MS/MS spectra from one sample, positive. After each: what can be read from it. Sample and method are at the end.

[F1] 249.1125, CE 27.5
+++ (over 33%): [249.1125 [precursor]]
++ (8 to 33%): [159.0807 [C11H11O+ loss of C3H6O3]; 129.0701 [C10H9+]; 187.0757 [C12H11O2+ loss of C2H6O2]; 131.0857 [C10H11+]; 204.0783 [C12H12O3+•]; 141.0699 [C11H9+]; 128.0624 [C10H8+•]; 157.0653 [C11H9O+ loss of C3H8O3]; 189.0912 [C12H13O2+ loss of C2H4O2]; 91.0549 [C7H7+]; 144.0572 [C10H8O+•]; 170.0730 [C12H10O+•]]
+ (up to 8%): [171.0807 [C12H11O+ loss of C2H6O3]; 161.0965 [C11H13O+ loss of C3H4O3]; 203.0704 [C12H11O3+ loss of C2H6O]; 145.0651 [C10H9O+]; 231.1015 [C14H15O3+ loss of H2O]]
ID: Ion formula C14H17O4+; adduct and structure open.

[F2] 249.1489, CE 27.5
+++ (over 33%): [121.0288 [C7H5O2+]; 149.0963 [C10H13O+]]
++ (8 to 33%): [83.0499 [C5H7O+]; 97.0654 [C6H9O+]; 205.0859 [C12H13O3+ loss of C3H8]]
+ (up to 8%): [91.0548 [C7H7+]; 159.0807 [C11H11O+ loss of C4H10O2]; 79.0549 [C6H7+]; 105.0704 [C8H9+]; 111.0445 [C6H7O2+]; 93.0704 [C7H9+]; 131.0857 [C10H11+]; 163.0390 [C9H7O3+ loss of C6H14]; 107.0861 [C8H11+]; 129.0703 [C10H9+]; 95.0497 [C6H7O+]; 119.0859 [C9H11+]; 65.0393 [C5H5+]]
ID: Ion C15H21O3+, likely [M+H]+ of C15H20O3; structure open.
Structure candidates for C15H20O3 [M+H]+, most likely first: CC=C(C)C(=O)OC1C(C)=CC=C(C=O)C1(C)C, p=5%; CC(C)=CC(=O)OC1C=CC(C)(C)C(C)=C1C=O, p=5%; CC(C)=CC(=O)OC1C=C(C=O)C(C)(C)C=C1C, p=5%; other, p=85%

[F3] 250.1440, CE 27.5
+++ (over 33%): [206.1178 [C12H16NO2+ loss of C2H4O]]
++ (8 to 33%): [250.1442 [precursor]; 177.0786 [C10H11NO2+•]]
+ (up to 8%): [164.0707; 161.0602; 143.0856; 188.1069; 189.0908; 98.9845]
ID: Ion formula C14H20NO3+; adduct and structure open.

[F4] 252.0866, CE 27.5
+++ (over 33%): [91.0548 [C7H7+ benzyl/tropylium]; 134.0449 [C4H8NO4+ (piece *NC(CC(=O)O)C(=O)O)]; 88.0399 [C3H6NO2+]]
++ (8 to 33%): [74.0244 [C2H4NO2+]; 116.0346 [C4H6NO3+]]
+ (up to 8%): [70.0295 [C3H4NO+]; 234.0762 [C12H12NO4+ loss of H2O]; 136.0617]
ID: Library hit: Phenylacetylaspartic acid; C12H13NO5; [M+H]+; O=C(O)CC(NC(=O)Cc1ccccc1)C(=O)O. Belongs to Organic acids and derivatives > Carboxylic acids and derivatives.

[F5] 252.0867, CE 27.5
+++ (over 33%): [91.0549 [C7H7+ benzyl/tropylium]; 134.0450 [C4H8NO4+ (piece *NC(CC(=O)O)C(=O)O)]; 88.0400 [C3H6NO2+]]
++ (8 to 33%): [74.0245 [C2H4NO2+]; 116.0346 [C4H6NO3+]]
+ (up to 8%): [136.0619; 70.0295 [C3H4NO+]; 234.0768 [C12H12NO4+ loss of H2O]]
ID: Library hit: Phenylacetylaspartic acid; C12H13NO5; [M+H]+; O=C(O)CC(NC(=O)Cc1ccccc1)C(=O)O. Belongs to Organic acids and derivatives / Carboxylic acids and derivatives.

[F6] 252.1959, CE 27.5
+++ (over 33%): [252.1959 [precursor]; 220.1697 [C14H22NO+ loss of CH4O]]
++ (8 to 33%): [194.1177 [C11H16NO2+ loss of C4H10]; 176.1435 [C12H18N+ loss of C3H8O2]; 98.9847]
+ (up to 8%): [118.0654 [C8H8N+]; 192.1383 [C12H18NO+ loss of C3H8O]; 162.0915; 150.0915 [C9H12NO+]; 91.0548 [C7H7+]; 121.0648; 132.0807; 146.0964; 190.1227; 151.0988; 134.0450; 88.0399]
ID: Ion formula C15H26NO2+; adduct and structure open.

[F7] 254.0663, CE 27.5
+++ (over 33%): [121.0288 [C7H5O2+]]
+ (up to 8%): [98.9848; 65.0395; 134.0453]
ID: Ion formula C11H12NO6+; adduct and structure open. Likely class: Carboxylic acids and derivatives.

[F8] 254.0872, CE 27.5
+++ (over 33%): [219.0502 [C8H11O7+ loss of H2O + NH3]; 159.0290 [C6H7O5+ loss of C2H9NO3]]
++ (8 to 33%): [103.0394 [C4H7O3+]; 75.0447 [C3H7O2+]; 98.9847; 61.0292 [C2H5O2+]]
+ (up to 8%): [71.0136 [C3H3O2+]; 131.0339 [C5H7O4+]; 87.0445 [C4H7O2+]; 187.0238; 89.0238; 111.1094; 125.0649]
ID: Ion C8H16NO8+, likely [M+NH4]+ of C8H12O8; structure open.
Structure candidates for C8H12O8 [M+NH4]+, most likely first: COC(=O)C(O)C(O)(C(=O)OC)C(=O)OC (in silico), p=13%; COC(=O)C(O)C(O)(CC(=O)O)C(=O)OC, p=9%; other, p=78%

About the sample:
Study organism: Saraca dives
Mass spectrometer: Q Exactive
Dataset: Reference metabolome of Saraca dives, several tissues, redundant spectra removed
